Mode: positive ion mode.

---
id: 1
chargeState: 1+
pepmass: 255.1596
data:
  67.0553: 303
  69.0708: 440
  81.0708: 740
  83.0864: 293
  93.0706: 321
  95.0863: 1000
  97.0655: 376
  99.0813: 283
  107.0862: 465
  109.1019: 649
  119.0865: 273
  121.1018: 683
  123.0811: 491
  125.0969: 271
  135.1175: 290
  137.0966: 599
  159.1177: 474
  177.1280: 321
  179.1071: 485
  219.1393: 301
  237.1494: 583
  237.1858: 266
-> Likely formula C14H22O4 ([M+H]+, ion C14H23O4+). Confidence 0.71. RT 15.6 min.
Fragment ions: 67.0553 = C5H7+; 69.0708 = C5H9+; 81.0708 = C6H9+; 83.0864 = C6H11+; 93.0706 = C7H9+; 95.0863 = C7H11+; 97.0655 = C6H9O+; 99.0813 = C6H11O+; 107.0862 = C8H11+; 109.1019 = C8H13+; 119.0865 = C9H11+; 121.1018 = C9H13+; 123.0811 = C8H11O+; 125.0969 = C8H13O+; 135.1175 = C10H15+; 137.0966 = C9H13O+; 159.1177 = C12H15+; 177.1280 = C12H17O+; 179.1071 = C11H15O2+; 219.1393 = C14H19O2+; 237.1494 = C14H21O3+

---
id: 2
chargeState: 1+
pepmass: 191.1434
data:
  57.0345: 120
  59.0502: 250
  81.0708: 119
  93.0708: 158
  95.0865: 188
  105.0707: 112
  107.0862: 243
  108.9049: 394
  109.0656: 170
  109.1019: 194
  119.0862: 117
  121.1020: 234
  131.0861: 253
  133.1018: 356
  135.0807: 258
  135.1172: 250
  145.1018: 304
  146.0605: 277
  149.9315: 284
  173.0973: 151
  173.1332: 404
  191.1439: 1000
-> Composition C13H19O+; not identified further. Confidence 1.00. RT 15.6 min.
Fragment ions: 57.0345 = C3H5O+; 59.0502 = C3H7O+; 81.0708 = C6H9+; 93.0708 = C7H9+; 95.0865 = C7H11+; 105.0707 = C8H9+; 107.0862 = C8H11+; 109.0656 = C7H9O+; 109.1019 = C8H13+; 119.0862 = C9H11+; 121.1020 = C9H13+; 131.0861 = C10H11+; 133.1018 = C10H13+; 135.0807 = C9H11O+; 135.1172 = C10H15+; 145.1018 = C11H13+; 173.1332 = C13H17+; 191.1439 = precursor
Possible structures for C13H18O [M+H]+ (probability): 0.11 4-(2,6,6-trimethylcyclohex-2-en-1-ylidene)but-3-en-2-one, CC(=O)C=C=C1C(C)=CCCC1(C)C; 0.08 4-(6,6-dimethyl-2-bicyclo[3.1.1]hept-2-enyl)but-3-en-2-one, CC(=O)C=CC1=CCC2CC1C2(C)C; 0.81 other

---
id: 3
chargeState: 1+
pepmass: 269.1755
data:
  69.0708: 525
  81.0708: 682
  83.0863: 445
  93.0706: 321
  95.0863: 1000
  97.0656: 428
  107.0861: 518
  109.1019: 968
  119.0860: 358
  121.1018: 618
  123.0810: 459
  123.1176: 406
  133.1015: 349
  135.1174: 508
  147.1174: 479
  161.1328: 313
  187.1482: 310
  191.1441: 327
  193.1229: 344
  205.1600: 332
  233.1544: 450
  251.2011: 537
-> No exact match. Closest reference: Dihydroartemisinin, CC1CCC2C(C)C(O)OC3OC4(C)CCC1C32OO4 ([M+H-H2O]+ 267.1591), shifted by +2.0157 (+H2). Ion formula C15H25O4+. Reads as two more hydrogens (a reduced form). The scaffold is a hypothesis. RT 15.6 min.
Fragment ions: 69.0708 = C5H9+; 81.0708 = C6H9+; 83.0863 = C6H11+; 93.0706 = C7H9+; 95.0863 = C7H11+; 97.0656 = C6H9O+; 107.0861 = C8H11+; 109.1019 = C8H13+; 119.0860 = C9H11+; 121.1018 = C9H13+; 123.0810 = C8H11O+; 123.1176 = C9H15+; 133.1015 = C10H13+; 135.1174 = C10H15+; 147.1174 = C11H15+; 161.1328 = C12H17+; 187.1482 = C14H19+; 191.1441 = C13H19O+; 193.1229 = C12H17O2+; 205.1600 = C14H21O+; 233.1544 = C15H21O2+

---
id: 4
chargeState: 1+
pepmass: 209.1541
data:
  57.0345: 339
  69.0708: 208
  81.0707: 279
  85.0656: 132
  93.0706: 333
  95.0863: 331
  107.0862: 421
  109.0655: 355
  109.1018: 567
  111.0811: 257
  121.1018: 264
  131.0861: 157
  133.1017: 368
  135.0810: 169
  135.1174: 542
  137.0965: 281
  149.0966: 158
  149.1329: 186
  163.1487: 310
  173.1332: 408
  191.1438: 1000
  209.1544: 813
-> Composition C13H21O2+; not identified further. Confidence 1.00. RT 15.6 min.
Fragment ions: 57.0345 = C3H5O+; 69.0708 = C5H9+; 81.0707 = C6H9+; 85.0656 = C5H9O+; 93.0706 = C7H9+; 95.0863 = C7H11+; 107.0862 = C8H11+; 109.0655 = C7H9O+; 109.1018 = C8H13+; 111.0811 = C7H11O+; 121.1018 = C9H13+; 131.0861 = C10H11+; 133.1017 = C10H13+; 135.0810 = C9H11O+; 135.1174 = C10H15+; 137.0965 = C9H13O+; 149.0966 = C10H13O+; 149.1329 = C11H17+; 163.1487 = C12H19+; 173.1332 = C13H17+; 191.1438 = C13H19O+; 209.1544 = precursor

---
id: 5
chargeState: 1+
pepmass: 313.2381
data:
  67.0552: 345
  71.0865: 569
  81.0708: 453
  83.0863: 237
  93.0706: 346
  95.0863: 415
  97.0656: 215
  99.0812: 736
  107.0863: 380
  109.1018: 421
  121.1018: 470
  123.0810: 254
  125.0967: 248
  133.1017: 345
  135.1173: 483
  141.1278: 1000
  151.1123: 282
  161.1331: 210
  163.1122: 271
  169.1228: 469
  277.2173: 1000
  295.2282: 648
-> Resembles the [M+H-H2O]+ spectrum of FA 18:2;O3 (m/z 311.2217); the precursor differs by +H2. Ion formula C18H33O4+. Suggests two more hydrogens (a reduced form). The scaffold is a hypothesis. RT 15.6 min.
Fragment ions: 67.0552 = C5H7+; 71.0865 = C5H11+; 81.0708 = C6H9+; 83.0863 = C6H11+; 93.0706 = C7H9+; 95.0863 = C7H11+; 97.0656 = C6H9O+; 99.0812 = C6H11O+; 107.0863 = C8H11+; 109.1018 = C8H13+; 121.1018 = C9H13+; 123.0810 = C8H11O+; 125.0967 = C8H13O+; 133.1017 = C10H13+; 135.1173 = C10H15+; 151.1123 = C10H15O+; 161.1331 = C12H17+; 163.1122 = C11H15O+; 277.2173 = C18H29O2+; 295.2282 = C18H31O3+

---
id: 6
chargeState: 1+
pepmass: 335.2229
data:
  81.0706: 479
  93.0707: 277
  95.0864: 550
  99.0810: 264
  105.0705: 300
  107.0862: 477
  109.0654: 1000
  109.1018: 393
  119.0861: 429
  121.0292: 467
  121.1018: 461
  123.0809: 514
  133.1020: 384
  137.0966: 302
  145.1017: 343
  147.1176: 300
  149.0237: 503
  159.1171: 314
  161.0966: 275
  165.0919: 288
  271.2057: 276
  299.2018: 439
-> Likely formula C20H30O4 ([M+H]+, ion C20H31O4+). Confidence 0.83. RT 15.6 min.
Fragment ions: 81.0706 = C6H9+; 93.0707 = C7H9+; 95.0864 = C7H11+; 99.0810 = C6H11O+; 105.0705 = C8H9+; 107.0862 = C8H11+; 109.0654 = C7H9O+; 109.1018 = C8H13+; 119.0861 = C9H11+; 121.0292 = C7H5O2+; 121.1018 = C9H13+; 123.0809 = C8H11O+; 133.1020 = C10H13+; 137.0966 = C9H13O+; 145.1017 = C11H13+; 147.1176 = C11H15+; 149.0237 = C8H5O3+; 159.1171 = C12H15+; 161.0966 = C11H13O+; 165.0919 = C10H13O2+; 271.2057 = C19H27O+; 299.2018 = C20H27O2+

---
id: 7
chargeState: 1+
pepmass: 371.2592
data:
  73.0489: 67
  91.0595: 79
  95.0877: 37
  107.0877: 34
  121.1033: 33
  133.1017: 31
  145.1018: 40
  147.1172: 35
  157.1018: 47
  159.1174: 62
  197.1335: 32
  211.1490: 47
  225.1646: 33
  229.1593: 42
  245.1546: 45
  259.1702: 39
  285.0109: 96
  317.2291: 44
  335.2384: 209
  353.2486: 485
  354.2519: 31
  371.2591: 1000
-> Composition C24H35O3+; not identified further. Confidence 1.00. RT 15.6 min.
Fragment ions: 133.1017 = C10H13+; 145.1018 = C11H13+; 147.1172 = C11H15+; 157.1018 = C12H13+; 159.1174 = C12H15+; 197.1335 = C15H17+; 211.1490 = C16H19+; 225.1646 = C17H21+; 229.1593 = C16H21O+; 245.1546 = C16H21O2+; 259.1702 = C17H23O2+; 317.2291 = C24H29+; 335.2384 = C24H31O+; 353.2486 = C24H33O2+; 371.2591 = precursor

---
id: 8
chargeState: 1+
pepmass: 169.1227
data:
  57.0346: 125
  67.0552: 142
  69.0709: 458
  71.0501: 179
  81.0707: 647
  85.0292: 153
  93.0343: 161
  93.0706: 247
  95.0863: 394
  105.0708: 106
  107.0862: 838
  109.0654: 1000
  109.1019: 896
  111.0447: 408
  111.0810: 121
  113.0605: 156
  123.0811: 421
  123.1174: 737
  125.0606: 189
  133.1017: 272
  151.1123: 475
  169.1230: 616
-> Composition C10H17O2+; not identified further. Confidence 1.00. RT 15.6 min.
Fragment ions: 57.0346 = C3H5O+; 67.0552 = C5H7+; 69.0709 = C5H9+; 71.0501 = C4H7O+; 81.0707 = C6H9+; 85.0292 = C4H5O2+; 93.0706 = C7H9+; 95.0863 = C7H11+; 105.0708 = C8H9+; 107.0862 = C8H11+; 109.0654 = C7H9O+; 109.1019 = C8H13+; 111.0447 = C6H7O2+; 111.0810 = C7H11O+; 113.0605 = C6H9O2+; 123.0811 = C8H11O+; 123.1174 = C9H15+; 125.0606 = C7H9O2+; 133.1017 = C10H13+; 151.1123 = C10H15O+; 169.1230 = precursor

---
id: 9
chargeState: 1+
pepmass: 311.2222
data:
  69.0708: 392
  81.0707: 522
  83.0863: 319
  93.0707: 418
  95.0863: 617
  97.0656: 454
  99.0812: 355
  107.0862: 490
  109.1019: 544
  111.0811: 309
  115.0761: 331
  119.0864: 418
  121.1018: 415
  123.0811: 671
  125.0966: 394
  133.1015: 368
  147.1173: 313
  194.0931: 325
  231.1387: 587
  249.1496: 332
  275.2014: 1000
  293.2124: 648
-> Composition C18H31O4+; not identified further. Confidence 1.00. RT 15.6 min.
Fragment ions: 69.0708 = C5H9+; 81.0707 = C6H9+; 83.0863 = C6H11+; 93.0707 = C7H9+; 95.0863 = C7H11+; 97.0656 = C6H9O+; 99.0812 = C6H11O+; 107.0862 = C8H11+; 109.1019 = C8H13+; 111.0811 = C7H11O+; 115.0761 = C6H11O2+; 119.0864 = C9H11+; 121.1018 = C9H13+; 123.0811 = C8H11O+; 125.0966 = C8H13O+; 133.1015 = C10H13+; 147.1173 = C11H15+; 231.1387 = C15H19O2+; 249.1496 = C15H21O3+; 275.2014 = C18H27O2+; 293.2124 = C18H29O3+

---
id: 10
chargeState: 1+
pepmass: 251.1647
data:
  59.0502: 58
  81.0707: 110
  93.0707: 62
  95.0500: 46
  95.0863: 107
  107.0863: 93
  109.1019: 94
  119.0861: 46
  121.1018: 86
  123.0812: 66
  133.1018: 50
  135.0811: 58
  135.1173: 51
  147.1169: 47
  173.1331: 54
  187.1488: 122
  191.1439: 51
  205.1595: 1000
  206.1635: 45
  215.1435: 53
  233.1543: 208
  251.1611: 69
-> Composition C15H23O3+; not identified further. Confidence 1.00. RT 15.6 min.
Fragment ions: 59.0502 = C3H7O+; 81.0707 = C6H9+; 93.0707 = C7H9+; 95.0500 = C6H7O+; 95.0863 = C7H11+; 107.0863 = C8H11+; 109.1019 = C8H13+; 119.0861 = C9H11+; 121.1018 = C9H13+; 123.0812 = C8H11O+; 133.1018 = C10H13+; 135.0811 = C9H11O+; 135.1173 = C10H15+; 147.1169 = C11H15+; 173.1331 = C13H17+; 187.1488 = C14H19+; 191.1439 = C13H19O+; 205.1595 = C14H21O+; 215.1435 = C15H19O+; 233.1543 = C15H21O2+

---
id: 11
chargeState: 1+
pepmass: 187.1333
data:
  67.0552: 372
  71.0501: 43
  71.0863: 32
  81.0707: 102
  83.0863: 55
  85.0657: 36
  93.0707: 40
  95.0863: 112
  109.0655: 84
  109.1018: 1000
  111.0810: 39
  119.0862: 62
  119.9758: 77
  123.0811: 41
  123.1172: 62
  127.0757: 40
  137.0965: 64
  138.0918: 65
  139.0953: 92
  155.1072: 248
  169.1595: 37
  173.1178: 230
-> Composition C10H19O3+; not identified further. Confidence 1.00. RT 15.6 min.
Fragment ions: 67.0552 = C5H7+; 71.0501 = C4H7O+; 81.0707 = C6H9+; 83.0863 = C6H11+; 93.0707 = C7H9+; 95.0863 = C7H11+; 109.0655 = C7H9O+; 109.1018 = C8H13+; 119.0862 = C9H11+; 123.0811 = C8H11O+; 123.1172 = C9H15+; 137.0965 = C9H13O+; 155.1072 = C9H15O2+; 173.1178 = C9H17O3+

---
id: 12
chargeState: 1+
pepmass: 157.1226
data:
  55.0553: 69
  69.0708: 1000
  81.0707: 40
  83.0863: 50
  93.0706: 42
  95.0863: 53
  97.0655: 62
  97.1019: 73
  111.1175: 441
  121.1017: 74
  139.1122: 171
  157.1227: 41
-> Likely formula C9H16O2 ([M+H]+, ion C9H17O2+). Likely class: Lactones. Confidence 1.00. RT 15.6 min.
Fragment ions: 55.0553 = C4H7+; 69.0708 = C5H9+; 83.0863 = C6H11+; 93.0706 = C7H9+; 95.0863 = C7H11+; 97.0655 = C6H9O+; 97.1019 = C7H13+; 111.1175 = C8H15+; 121.1017 = C9H13+; 139.1122 = C9H15O+; 157.1227 = precursor
Possible structures for C9H16O2 [M+H]+ (probability): 0.05 Delta-nonalactone, CCCCC1CCCC(=O)O1; 0.04 5-butan-2-yl-3-methyloxolan-2-one, CCC(C)C1CC(C)C(=O)O1; 0.04 3-methyl-6-propyloxan-2-one, CCCC1CCC(C)C(=O)O1; 0.04 7-ethyl-3-methyloxepan-2-one, CCC1CCCC(C)C(=O)O1; 0.83 other

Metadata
Organism or sample type: Mus musculus
Instrument: Q-Exactive
Study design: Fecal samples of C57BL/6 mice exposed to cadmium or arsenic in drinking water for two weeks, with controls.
This injection: strain: C57BL/6; method: nanoLC Q-Exactive positive DDA; medium: drinking water; time: 2 weeks exposure; material: feces
Data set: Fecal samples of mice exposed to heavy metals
